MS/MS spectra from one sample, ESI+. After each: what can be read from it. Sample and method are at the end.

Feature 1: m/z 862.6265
184.074;1.00 / 603.529;0.54 / 520.505;0.31 [C34H66NO2+] / 264.267;0.26 [C18H34N+]
605.557;0.25 / 604.541;0.18 / 858.733;0.14 / 185.074;0.12
845.608;0.10 / 860.598;0.08
Annotation: Lipid: PC 42:6 (C50H88NO8P, [M+H]+). Only the total of carbons and double bonds is known. Retention 8.7 min.

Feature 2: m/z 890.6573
629.542;1.00 / 627.535;0.93 [C41H71O4+] / 628.537;0.67 / 184.072;0.55
341.311;0.49 / 548.540;0.43 [C36H70NO2+] / 264.269;0.29 / 630.550;0.26
549.542;0.24 / 265.266;0.22
Annotation: PC 44:6, C52H92NO8P, [M+H]+; phosphatidylcholine by its class-specific fragments. Retention 8.8 min.

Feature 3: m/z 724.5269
184.073;1.00 / 337.274;0.15 [C21H37O3+] / 185.075;0.14 / 339.289;0.10 [C21H39O3+]
361.273;0.06 [C23H37O3+] / 587.537;0.05 [C39H71O3+] / 307.297;0.05 / 364.260;0.04
392.299;0.03 / 668.499;0.03
Annotation: Ion formula C41H75NO7P+; adduct and structure open. Retention 8.8 min.

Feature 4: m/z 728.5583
184.073;1.00 / 339.289;0.63 [C21H39O3+] / 337.272;0.54 [C21H37O3+] / 338.276;0.13
392.291;0.12 [C20H43NO4P+] / 589.553;0.12 [C39H73O3+] / 340.294;0.09 / 307.298;0.09 [C21H39O+]
390.276;0.07 [C20H41NO4P+] / 121.101;0.06 [C9H13+]
Annotation: Ion formula C41H79NO7P+; adduct and structure open. Retention 8.9 min.

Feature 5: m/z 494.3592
322.345;1.00 [C22H44N+] / 323.351;0.24 / 340.355;0.17 [C22H46NO+] / 155.011;0.06 [C3H8O5P+]
494.358;0.06 [C25H53NO6P+ (precursor)] / 341.355;0.05 / 420.323;0.05 [C22H47NO4P+] / 476.343;0.04
324.351;0.02 / 84.085;0.01
Annotation: Lipid LPE O-20:1 (C25H52NO6P, [M+H]+), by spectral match. Double-bond position and branching are not determined. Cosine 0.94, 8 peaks. Retention 8.4 min.

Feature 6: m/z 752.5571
361.272;1.00 [C23H37O3+] / 184.072;0.78 / 389.304;0.42 [C25H41O3+] / 362.275;0.26
392.290;0.25 [C20H43NO4P+] / 613.552;0.24 [C41H73O3+] / 363.288;0.22 [C23H39O3+] / 203.179;0.20 [C15H23+]
307.298;0.19 [C21H39O+] / 337.273;0.14 [C21H37O3+]
Annotation: Ion formula C43H79NO7P+; adduct and structure open. Retention 8.5 min.

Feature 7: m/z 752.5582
361.272;1.00 [C23H37O3+] / 184.072;0.61 / 389.306;0.46 [C25H41O3+] / 363.289;0.36 [C23H39O3+]
392.290;0.28 [C20H43NO4P+] / 362.275;0.25 / 613.550;0.23 / 337.277;0.21 [C24H35N+•]
307.303;0.21 / 364.290;0.21
Annotation: Ion formula C43H79NO7P+; adduct and structure open. Retention 7.4 min.

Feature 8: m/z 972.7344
630.618;1.00 [C42H80NO2+] / 264.266;0.43 / 631.620;0.39 / 612.602;0.19
954.724;0.19 [C54H100NO12+] / 955.721;0.18 / 613.609;0.13 [C39H81O4+] / 265.270;0.10
628.600;0.09 [C42H78NO2+] / 956.735;0.08
Annotation: Ion C54H102NO13+, likely [M+H]+ of C54H101NO13; structure open. Retention 8.5 min.

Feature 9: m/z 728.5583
184.073;1.00 / 339.289;0.21 [C21H39O3+] / 337.274;0.14 [C21H37O3+] / 340.292;0.05
392.290;0.04 [C20H43NO4P+] / 338.279;0.03 / 307.296;0.02 / 589.557;0.02
124.999;0.02 / 135.116;0.02
Annotation: Ion formula C41H79NO7P+; adduct and structure open. Retention 8.3 min.

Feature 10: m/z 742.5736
184.073;1.00 / 603.534;0.20 [C39H71O4+] / 605.552;0.13 [C39H73O4+] / 604.538;0.07
742.579;0.04 [C42H81NO7P+ (precursor)] / 339.288;0.03 / 185.076;0.03 / 264.275;0.02
341.305;0.02 / 265.257;0.01
Annotation: ether phosphatidylcholine; PC O-34:3; C42H80NO7P; [M+H]+. Sum composition; the individual chains are not resolved. Retention 7.9 min.

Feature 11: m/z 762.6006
184.074;1.00 / 577.517;0.20 [C37H69O4+] / 274.088;0.13 / 762.598;0.11 [C42H85NO8P+ (precursor)]
204.086;0.10 [C8H14NO5+] / 520.508;0.09 [C34H66NO2+] / 578.514;0.09 [C36H68NO4+] / 339.280;0.09
579.534;0.08 [C37H71O4+] / 264.265;0.07
Annotation: [M+H]+ of PC 34:0, C42H84NO8P (rule-based lipid annotation). Retention 7.2 min.

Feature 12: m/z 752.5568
361.272;1.00 [C23H37O3+] / 184.072;0.52 / 389.304;0.40 [C25H41O3+] / 392.293;0.27
363.288;0.27 [C23H39O3+] / 613.557;0.23 [C41H73O3+] / 362.273;0.16 / 611.542;0.15
337.273;0.12 [C21H37O3+] / 307.299;0.10 [C21H39O+]
Annotation: Ion formula C43H79NO7P+; adduct and structure open. Retention 8.5 min.

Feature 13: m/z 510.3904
184.072;1.00 / 104.107;0.80 [C5H14NO+] / 510.389;0.46 [C26H57NO6P+ (precursor)] / 125.000;0.24 [C2H6O4P+]
86.096;0.13 [C5H12N+] / 105.111;0.09 / 185.078;0.06 / 166.061;0.03
155.008;0.03 / 341.305;0.03
Annotation: Lipid LPC O-18:0 (C26H56NO6P, [M+H]+), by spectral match. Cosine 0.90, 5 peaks. Retention 7.6 min.

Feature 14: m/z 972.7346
630.617;1.00 [C42H80NO2+] / 264.267;0.53 [C18H34N+] / 631.620;0.47 / 954.719;0.25 [C54H100NO12+]
612.604;0.21 / 628.600;0.17 [C42H78NO2+] / 955.737;0.17 / 629.612;0.12 [C42H79NO2+•]
632.631;0.11 [C42H82NO2+] / 282.280;0.07
Annotation: Ion C54H102NO13+, likely [M+H]+ of C54H101NO13; structure open. Retention 7.0 min.

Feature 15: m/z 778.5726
184.072;1.00 / 389.303;0.12 [C25H41O3+] / 387.288;0.11 [C25H39O3+] / 361.272;0.09 [C23H37O3+]
185.077;0.08 / 392.291;0.07 [C20H43NO4P+] / 637.554;0.06 [C43H73O3+] / 774.627;0.05
337.274;0.04 [C21H37O3+] / 203.178;0.04
Annotation: Ion formula C45H81NO7P+; adduct and structure open. Retention 8.3 min.

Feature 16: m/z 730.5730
339.288;1.00 [C21H39O3+] / 184.073;0.66 / 337.271;0.42 / 340.291;0.29
392.292;0.19 / 589.552;0.15 [C39H73O3+] / 307.296;0.13 / 265.251;0.10 [C18H33O+]
587.537;0.10 [C39H71O3+] / 185.076;0.09
Annotation: Ion formula C41H81NO7P+; adduct and structure open. Retention 7.3 min.

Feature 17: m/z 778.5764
184.073;1.00 / 389.300;0.28 / 361.272;0.18 [C23H37O3+] / 185.076;0.17
387.285;0.16 / 392.297;0.08 / 390.308;0.07 / 591.553;0.07
641.596;0.06 / 464.301;0.05
Annotation: Ion formula C45H81NO7P+; adduct and structure open. Retention 7.1 min.

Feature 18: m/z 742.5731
184.073;1.00 / 603.532;0.27 [C39H71O4+] / 605.549;0.10 [C39H73O4+] / 604.536;0.08
185.076;0.04 / 742.573;0.03 [C42H81NO7P+ (precursor)] / 265.253;0.02 / 308.298;0.02
681.481;0.02 / 339.289;0.01
Annotation: Level 3: PC O-34:3 | C42H80NO7P | [M+H]+. Only the total of carbons and double bonds is known. Retention 8.3 min.

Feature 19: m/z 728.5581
184.073;1.00 / 339.289;0.25 [C21H39O3+] / 337.272;0.16 [C21H37O3+] / 338.280;0.05 [C17H41NO3P+]
392.293;0.04 / 340.289;0.03 / 587.538;0.03 / 363.288;0.03
589.554;0.03 / 125.001;0.03
Annotation: Ion formula C41H79NO7P+; adduct and structure open. Likely class: Glycerophospholipids. Retention 8.4 min.

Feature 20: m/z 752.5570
361.274;1.00 [C23H37O3+] / 184.073;0.92 / 389.304;0.56 [C25H41O3+] / 363.287;0.36 [C23H39O3+]
362.273;0.35 / 392.291;0.30 [C20H43NO4P+] / 337.274;0.23 [C21H37O3+] / 613.554;0.19 [C41H73O3+]
185.077;0.17 / 390.306;0.16
Annotation: Ion formula C43H79NO7P+; adduct and structure open. Likely class: Glycerophospholipids. Retention 7.9 min.

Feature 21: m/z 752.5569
361.272;1.00 [C23H37O3+] / 184.073;0.91 / 389.303;0.66 [C25H41O3+] / 363.288;0.51 [C23H39O3+]
392.291;0.46 [C20H43NO4P+] / 337.269;0.33 / 307.298;0.26 [C21H39O+] / 339.287;0.19
390.306;0.19 / 362.272;0.18
Annotation: Ion formula C43H79NO7P+; adduct and structure open. Retention 8.0 min.

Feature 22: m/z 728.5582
184.072;1.00 / 339.288;0.58 [C21H39O3+] / 337.274;0.29 [C21H37O3+] / 392.294;0.11 [C27H38NO+]
340.292;0.10 / 589.553;0.09 [C39H73O3+] / 307.295;0.07 / 587.539;0.07 [C39H71O3+]
668.500;0.05 [C38H71NO6P+] / 294.317;0.05
Annotation: Ion formula C41H79NO7P+; adduct and structure open. Likely class: Glycerophospholipids. Retention 7.8 min.

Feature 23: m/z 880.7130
184.073;1.00 / 185.075;0.22 / 603.530;0.15 [C39H71O4+] / 880.707;0.10 [C52H99NO7P+ (precursor)]
878.689;0.08 / 186.077;0.07 / 556.522;0.03 / 618.558;0.02
605.535;0.02 / 339.149;0.02
Annotation: Lipid: PC O-44:4 (C52H98NO7P, [M+H]+). Retention 8.1 min.

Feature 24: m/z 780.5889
184.073;1.00 / 389.304;0.27 [C25H41O3+] / 185.076;0.17 / 337.271;0.13
361.274;0.13 [C23H37O3+] / 387.285;0.11 / 390.312;0.09 [C21H45NO3P+] / 641.581;0.08
446.336;0.06 / 109.101;0.06 [C8H13+]
Annotation: Ion formula C45H83NO7P+; adduct and structure open. Retention 7.0 min.

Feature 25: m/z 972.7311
630.617;1.00 [C42H80NO2+] / 264.268;0.55 [C18H34N+] / 631.621;0.42 / 954.725;0.35 [C54H100NO12+]
628.602;0.34 [C42H78NO2+] / 612.606;0.28 [C42H78NO+] / 632.629;0.24 [C42H82NO2+] / 265.269;0.16
629.606;0.14 / 955.720;0.13
Annotation: Ion C54H102NO13+, likely [M+H]+ of C54H101NO13; structure open. Likely class: Sphingolipids. Retention 7.5 min.

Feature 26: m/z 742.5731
184.072;1.00 / 603.535;0.18 [C39H71O4+] / 605.547;0.18 [C39H73O4+] / 604.539;0.09 [C35H75NO4P+]
742.570;0.05 [C42H81NO7P+ (precursor)] / 185.074;0.05 / 265.251;0.03 / 267.264;0.02
339.286;0.01 / 337.267;0.01
Annotation: Lipid: PC O-34:3 (C42H80NO7P, [M+H]+). Retention 7.9 min.

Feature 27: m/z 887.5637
627.533;1.00 [C41H71O4+] / 629.547;0.40 [C41H73O4+] / 628.536;0.40 / 341.306;0.25
630.552;0.11 / 342.306;0.10 / 184.071;0.06 / 283.017;0.06
264.269;0.04 / 548.534;0.04
Annotation: Ion C47H84O13P+, likely [M+H]+ of C47H83O13P; structure open. Retention 7.9 min.

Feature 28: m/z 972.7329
630.616;1.00 [C42H80NO2+] / 264.268;0.64 [C18H34N+] / 631.622;0.40 / 628.601;0.25 [C42H78NO2+]
954.721;0.22 [C54H100NO12+] / 612.605;0.20 [C42H78NO+] / 282.278;0.15 [C18H36NO+] / 955.733;0.15 [C54H101NO12+•]
265.272;0.14 / 613.612;0.12 [C39H81O4+]
Annotation: Ion C54H102NO13+, likely [M+H]+ of C54H101NO13; structure open. Retention 8.1 min.

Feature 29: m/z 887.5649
627.532;1.00 [C41H71O4+] / 628.537;0.44 / 629.549;0.39 [C41H73O4+] / 341.305;0.34 [C21H41O3+]
184.073;0.12 / 548.541;0.11 / 630.557;0.11 [C41H74O4+•] / 342.310;0.10
283.016;0.10 [C15H8O4P+] / 264.268;0.06
Annotation: Ion C47H84O13P+, likely [M+H]+ of C47H83O13P; structure open. Retention 7.4 min.

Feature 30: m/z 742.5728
184.072;1.00 / 603.533;0.21 [C39H71O4+] / 605.547;0.14 [C39H73O4+] / 604.538;0.07
742.577;0.03 [C42H81NO7P+ (precursor)] / 265.249;0.03 / 337.278;0.03 / 339.286;0.03
185.075;0.02 / 263.236;0.02
Annotation: Level 3: PC O-34:3 | C42H80NO7P | [M+H]+. Only the total of carbons and double bonds is known. Retention 7.7 min.

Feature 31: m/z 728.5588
184.073;1.00 / 339.288;0.53 [C21H39O3+] / 337.273;0.23 [C21H37O3+] / 340.292;0.11
392.292;0.09 / 307.296;0.07 / 589.546;0.06 / 146.982;0.05
668.494;0.04 / 393.290;0.04
Annotation: Ion formula C41H79NO7P+; adduct and structure open. Likely class: Glycerophospholipids. Retention 7.8 min.

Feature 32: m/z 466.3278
294.314;1.00 [C20H40N+] / 312.323;0.21 / 295.317;0.21 / 155.011;0.05 [C3H8O5P+]
392.291;0.05 [C20H43NO4P+] / 313.328;0.04 / 466.326;0.04 [C23H49NO6P+ (precursor)] / 448.316;0.03
98.984;0.02 / 296.321;0.01
Annotation: Ion C23H49NO6P+, likely [M+H]+ of C23H48NO6P; structure open. Retention 7.7 min.
Ranked candidates for C23H48NO6P [M+H]+: CCCCCCCCC=CCCCCCCCCNCCOP(=O)(O)OCC(O)CO (in silico) (0.09); not listed (0.91)

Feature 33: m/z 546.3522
487.278;1.00 [C23H45NaO7P+] / 104.107;0.39 [C5H14NO+] / 488.282;0.27 / 146.983;0.25 [C4H4O4P+]
184.073;0.25 / 341.303;0.20 [C21H41O3+] / 546.351;0.08 [C26H54NNaO7P+ (precursor)] / 86.097;0.04
489.283;0.04 / 443.253;0.04 [C21H41NaO6P+]
Annotation: C26H54NO7P, [M+Na]+: LPC 18:0 or an isomer (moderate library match). The spectrum gives chain length, not branching or attachment site. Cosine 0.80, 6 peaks. Retention 7.5 min.

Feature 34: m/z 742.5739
184.072;1.00 / 603.533;0.55 [C39H71O4+] / 605.547;0.43 [C39H73O4+] / 604.538;0.12
308.291;0.08 / 742.572;0.07 [C42H81NO7P+ (precursor)] / 265.253;0.05 [C18H33O+] / 599.495;0.05
339.282;0.05 / 337.271;0.04
Annotation: ether phosphatidylcholine; PC O-34:3; C42H80NO7P; [M+H]+. Retention 7.2 min.

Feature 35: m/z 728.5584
184.073;1.00 / 339.288;0.29 [C21H39O3+] / 337.272;0.16 [C21H37O3+] / 392.293;0.05
340.293;0.05 / 589.552;0.04 [C39H73O3+] / 307.301;0.04 / 338.277;0.03
587.535;0.03 / 185.078;0.03
Annotation: Ion formula C41H79NO7P+; adduct and structure open. Retention 8.4 min.

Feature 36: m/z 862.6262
184.073;1.00 / 603.534;0.38 [C39H71O4+] / 264.268;0.21 [C18H34N+] / 520.514;0.19
185.077;0.16 / 605.548;0.13 [C39H73O4+] / 521.517;0.12 / 604.527;0.08 [C38H70NO4+]
844.610;0.07 / 676.537;0.06
Annotation: Fragments are those of a phosphatidylcholine. Mass fits PC 42:6, C50H88NO8P, as [M+H]+. Retention 8.8 min.

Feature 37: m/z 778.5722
184.073;1.00 / 389.305;0.24 [C25H41O3+] / 361.272;0.13 [C23H37O3+] / 387.290;0.12 [C25H39O3+]
185.076;0.11 / 392.291;0.10 [C20H43NO4P+] / 639.568;0.07 [C43H75O3+] / 385.271;0.05
390.306;0.04 / 591.563;0.04
Annotation: Ion formula C45H81NO7P+; adduct and structure open. Likely class: Glycerophospholipids. Retention 8.3 min.

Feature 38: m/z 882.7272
184.072;1.00 / 627.528;0.17 / 882.729;0.13 [C52H101NO7P+ (precursor)] / 283.018;0.10
341.303;0.09 [C21H41O3+] / 603.536;0.09 [C39H71O4+] / 185.075;0.07 / 880.701;0.06
605.546;0.06 [C39H73O4+] / 186.076;0.05
Annotation: Level 3: PC O-44:3 | C52H100NO7P | [M+H]+. Only the total of carbons and double bonds is known. Retention 8.0 min.

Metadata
Source: Homo sapiens
Acquired on: maXis
Study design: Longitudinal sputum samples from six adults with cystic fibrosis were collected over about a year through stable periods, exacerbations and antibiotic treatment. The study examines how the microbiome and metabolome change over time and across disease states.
Material: sputum
Method: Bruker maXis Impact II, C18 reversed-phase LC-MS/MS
Clinical group: cystic fibrosis
Extract: ethyl acetate and methanol
Project: Longitudinal CF Sputum Samples
Accession: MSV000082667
